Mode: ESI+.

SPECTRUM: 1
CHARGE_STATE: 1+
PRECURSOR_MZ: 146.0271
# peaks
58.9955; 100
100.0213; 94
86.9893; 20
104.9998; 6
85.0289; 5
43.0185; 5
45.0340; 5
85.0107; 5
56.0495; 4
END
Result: Ion formula C5H8NO2S+; adduct and structure open. Likely class: Carboxylic acids and derivatives.
Fragment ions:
  m/z 104.9998 C3H5O2S+
  m/z 100.0213 C4H6NS+
  m/z 86.9893 C3H3OS+
  m/z 85.0289 C4H5O2+
  m/z 85.0107 C4H5S+
  m/z 58.9955 C2H3S+
  m/z 56.0495 C3H6N+
  m/z 45.0340 C2H5O+
  m/z 43.0185 C2H3O+

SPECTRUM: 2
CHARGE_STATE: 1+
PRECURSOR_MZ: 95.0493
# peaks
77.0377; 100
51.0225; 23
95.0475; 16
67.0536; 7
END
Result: Ion formula C6H7O+; adduct and structure open. Likely class: Phenols.
Fragment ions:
  m/z 77.0377 C6H5+
  m/z 67.0536 C5H7+
  m/z 51.0225 C4H3+

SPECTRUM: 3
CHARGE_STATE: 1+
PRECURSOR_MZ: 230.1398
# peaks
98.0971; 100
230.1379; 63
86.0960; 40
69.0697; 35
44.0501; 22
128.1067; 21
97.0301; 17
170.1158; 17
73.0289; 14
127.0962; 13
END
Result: Ion formula C11H20NO4+; adduct and structure open.
Fragment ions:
  m/z 230.1379 C11H20NO4+ (precursor)
  m/z 128.1067 C7H14NO+
  m/z 98.0971 C6H12N+
  m/z 86.0960 C5H12N+
  m/z 73.0289 C3H5O2+
  m/z 69.0697 C5H9+
  m/z 44.0501 C2H6N+

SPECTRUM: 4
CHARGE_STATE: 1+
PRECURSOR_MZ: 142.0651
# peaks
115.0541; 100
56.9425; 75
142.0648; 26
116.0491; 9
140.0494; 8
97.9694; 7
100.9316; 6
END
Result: Ion formula C10H8N+; adduct and structure open.
Fragment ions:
  m/z 142.0648 C10H8N+ (precursor)
  m/z 116.0491 C8H6N+
  m/z 115.0541 C9H7+

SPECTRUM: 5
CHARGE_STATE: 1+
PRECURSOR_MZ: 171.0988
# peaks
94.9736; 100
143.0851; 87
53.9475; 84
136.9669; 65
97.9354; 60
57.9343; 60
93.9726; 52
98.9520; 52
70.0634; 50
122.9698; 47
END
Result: No confident match or formula.

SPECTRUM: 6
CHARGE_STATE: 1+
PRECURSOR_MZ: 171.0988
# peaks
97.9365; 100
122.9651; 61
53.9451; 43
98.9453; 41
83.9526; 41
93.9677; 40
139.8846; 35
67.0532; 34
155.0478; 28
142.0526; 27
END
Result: Unknown.

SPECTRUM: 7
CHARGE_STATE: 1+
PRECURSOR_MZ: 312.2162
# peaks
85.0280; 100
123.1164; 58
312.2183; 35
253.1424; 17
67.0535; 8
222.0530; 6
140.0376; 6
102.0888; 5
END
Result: Ion formula C17H30NO4+; adduct and structure open. Likely class: Fatty Acyls.
Fragment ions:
  m/z 312.2183 C17H30NO4+ (precursor)
  m/z 253.1424 C14H21O4+
  m/z 123.1164 C9H15+
  m/z 85.0280 C4H5O2+
  m/z 67.0535 C5H7+

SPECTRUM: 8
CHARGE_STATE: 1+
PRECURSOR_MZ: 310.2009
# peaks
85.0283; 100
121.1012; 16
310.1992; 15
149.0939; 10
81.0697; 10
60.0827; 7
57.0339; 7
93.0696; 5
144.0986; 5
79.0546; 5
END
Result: Ion formula C17H28NO4+; adduct and structure open. Likely class: Fatty Acyls.
Fragment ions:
  m/z 310.1992 C17H28NO4+ (precursor)
  m/z 121.1012 C9H13+
  m/z 93.0696 C7H9+
  m/z 85.0283 C4H5O2+
  m/z 81.0697 C6H9+
  m/z 79.0546 C6H7+
  m/z 57.0339 C3H5O+

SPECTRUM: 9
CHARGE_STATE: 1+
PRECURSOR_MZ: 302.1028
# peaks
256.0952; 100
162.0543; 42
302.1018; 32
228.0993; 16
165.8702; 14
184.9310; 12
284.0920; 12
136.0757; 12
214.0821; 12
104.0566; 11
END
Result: Ion formula probably C16H16NO5+.
Fragment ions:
  m/z 302.1018 C16H16NO5+ (precursor)
  m/z 284.0920 C16H14NO4+
  m/z 256.0952 C15H14NO3+
  m/z 162.0543 C9H8NO2+
  m/z 136.0757 C8H10NO+

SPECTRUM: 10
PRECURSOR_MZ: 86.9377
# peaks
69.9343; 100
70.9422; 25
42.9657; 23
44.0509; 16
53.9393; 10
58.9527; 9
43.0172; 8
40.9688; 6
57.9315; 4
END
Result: Unassigned.

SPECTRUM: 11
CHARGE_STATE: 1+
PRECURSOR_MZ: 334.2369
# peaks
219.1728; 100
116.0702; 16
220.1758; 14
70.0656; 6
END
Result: C20H32NO3+; most likely C20H31NO3 as [M+H]+. No structure assigned. Likely class: Carboxylic acids and derivatives.
Fragment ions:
  m/z 219.1728 C15H23O+
  m/z 116.0702 C5H10NO2+
  m/z 70.0656 C4H8N+
Chance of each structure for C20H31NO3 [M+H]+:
  CC(C)(C)c1cc(CN2CCCC2C(=O)O)cc(C(C)(C)C)c1O (in silico) (0.22)
  not listed (0.78)

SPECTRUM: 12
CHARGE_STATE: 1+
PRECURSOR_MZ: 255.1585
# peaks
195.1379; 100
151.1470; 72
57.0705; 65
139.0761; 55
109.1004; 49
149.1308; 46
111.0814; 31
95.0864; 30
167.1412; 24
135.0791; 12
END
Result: Ion formula C14H23O4+; adduct and structure open.
Fragment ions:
  m/z 195.1379 C12H19O2+
  m/z 151.1470 C11H19+
  m/z 135.0791 C9H11O+
  m/z 109.1004 C8H13+
  m/z 57.0705 C4H9+

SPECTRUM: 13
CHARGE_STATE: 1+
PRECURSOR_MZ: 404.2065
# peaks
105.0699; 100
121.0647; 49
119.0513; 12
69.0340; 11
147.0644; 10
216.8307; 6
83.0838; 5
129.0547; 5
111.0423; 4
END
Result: C22H30NO6+; most likely C22H26O6 as [M+NH4]+. No structure assigned.
Fragment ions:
  m/z 147.0644 C6H11O4+
  m/z 129.0547 C6H9O3+
  m/z 121.0647 C8H9O+
  m/z 105.0699 C8H9+
  m/z 69.0340 C4H5O+
Chance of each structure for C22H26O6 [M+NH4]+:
  Cc1ccc(C2OC3COC(c4ccc(C)cc4)OC3C(C(O)CO)O2)cc1 (0.47)
  Cc1ccc(C2OCC(C(O)C(O)C3COC(c4ccc(C)cc4)O3)O2)cc1 (0.09)
  Cc1ccccc1C1OC2COC(c3ccccc3C)OC2C(C(O)CO)O1 (0.04)
  Cc1ccc(C2OCC(C3OC(c4ccc(C)cc4)OC3C(O)CO)O2)cc1 (0.03)
  not listed (0.37)

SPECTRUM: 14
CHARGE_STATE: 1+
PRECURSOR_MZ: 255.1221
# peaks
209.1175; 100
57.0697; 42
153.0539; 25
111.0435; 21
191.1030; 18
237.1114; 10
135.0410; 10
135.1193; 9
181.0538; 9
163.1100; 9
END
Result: Ion formula C13H19O5+; adduct and structure open.
Fragment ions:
  m/z 237.1114 C13H17O4+
  m/z 209.1175 C12H17O3+
  m/z 153.0539 C8H9O3+
  m/z 111.0435 C6H7O2+
  m/z 57.0697 C4H9+

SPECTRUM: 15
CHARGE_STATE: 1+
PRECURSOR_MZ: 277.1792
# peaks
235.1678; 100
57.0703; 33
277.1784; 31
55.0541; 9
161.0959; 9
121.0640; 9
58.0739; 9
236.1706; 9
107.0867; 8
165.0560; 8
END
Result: Ion formula C17H25O3+; adduct and structure open.
Fragment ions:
  m/z 277.1784 C17H25O3+ (precursor)
  m/z 235.1678 C15H23O2+
  m/z 161.0959 C11H13O+
  m/z 121.0640 C8H9O+
  m/z 57.0703 C4H9+
  m/z 55.0541 C4H7+

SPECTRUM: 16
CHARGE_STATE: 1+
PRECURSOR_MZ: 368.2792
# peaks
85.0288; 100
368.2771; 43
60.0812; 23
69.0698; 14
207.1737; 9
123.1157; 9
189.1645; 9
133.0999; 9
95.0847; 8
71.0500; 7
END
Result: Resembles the [M+H]+ spectrum of CAR 18:2 (m/z 424.3421); the precursor differs by -C4H8. Formula C21H37NO4, [M+H]+. Reads as C4H8 fewer (shorter chain). The formula is firmer than the structure.
Fragment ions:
  m/z 368.2771 C21H38NO4+ (precursor)
  m/z 207.1737 C14H23O+
  m/z 189.1645 C14H21+
  m/z 123.1157 C9H15+
  m/z 95.0847 C7H11+
  m/z 85.0288 C4H5O2+
  m/z 69.0698 C5H9+
  m/z 60.0812 C3H10N+

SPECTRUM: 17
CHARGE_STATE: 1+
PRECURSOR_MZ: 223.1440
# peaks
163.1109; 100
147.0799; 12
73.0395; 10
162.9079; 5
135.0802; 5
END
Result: Ion formula C12H19N2O2+; adduct and structure open. Likely class: Benzene and substituted derivatives.
Fragment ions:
  m/z 163.1109 C11H15O+
  m/z 147.0799 C10H11O+
  m/z 135.0802 C9H11O+
  m/z 73.0395 C2H5N2O+

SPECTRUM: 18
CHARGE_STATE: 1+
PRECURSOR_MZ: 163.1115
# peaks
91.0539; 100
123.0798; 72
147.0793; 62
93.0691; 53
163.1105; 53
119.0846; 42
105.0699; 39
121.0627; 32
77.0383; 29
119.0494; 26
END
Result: Ion formula C11H15O+; adduct and structure open.
Fragment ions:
  m/z 163.1105 C11H15O+ (precursor)
  m/z 147.0793 C10H11O+
  m/z 123.0798 C8H11O+
  m/z 119.0846 C9H11+
  m/z 119.0494 C8H7O+
  m/z 105.0699 C8H9+
  m/z 93.0691 C7H9+
  m/z 91.0539 C7H7+
  m/z 77.0383 C6H5+
Chance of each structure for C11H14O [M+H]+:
  4'-Isopropylacetophenone, CC(=O)c1ccc(C(C)C)cc1 (0.12)
  not listed (0.88)

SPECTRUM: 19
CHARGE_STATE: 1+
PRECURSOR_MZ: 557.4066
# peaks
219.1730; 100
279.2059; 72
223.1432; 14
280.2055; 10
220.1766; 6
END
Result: Ion formula C32H53N4O4+; adduct and structure open. Likely class: Benzene and substituted derivatives.
Fragment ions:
  m/z 280.2055 C20H26N+
  m/z 279.2059 C16H27N2O2+
  m/z 223.1432 C12H19N2O2+
  m/z 219.1730 C15H23O+

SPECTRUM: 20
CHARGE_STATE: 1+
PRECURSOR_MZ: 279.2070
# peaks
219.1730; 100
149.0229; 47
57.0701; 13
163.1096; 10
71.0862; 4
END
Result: C16H27N2O2+; most likely C16H26N2O2 as [M+H]+. No structure assigned. Likely class: Benzene and substituted derivatives.
Fragment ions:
  m/z 219.1730 C15H23O+
  m/z 71.0862 C5H11+
  m/z 57.0701 C4H9+
Chance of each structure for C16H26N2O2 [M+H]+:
  CN(Cc1cc(C(C)(C)C)c(O)c(C(C)(C)C)c1)N=O (in silico) (0.18)
  (3,5-ditert-butyl-4-hydroxyphenyl)methylurea, CC(C)(C)c1cc(CNC(N)=O)cc(C(C)(C)C)c1O (0.13)
  not listed (0.69)

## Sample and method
Sample origin: Homo sapiens
Acquired on: 6545 Q-TOF LC/MS
Study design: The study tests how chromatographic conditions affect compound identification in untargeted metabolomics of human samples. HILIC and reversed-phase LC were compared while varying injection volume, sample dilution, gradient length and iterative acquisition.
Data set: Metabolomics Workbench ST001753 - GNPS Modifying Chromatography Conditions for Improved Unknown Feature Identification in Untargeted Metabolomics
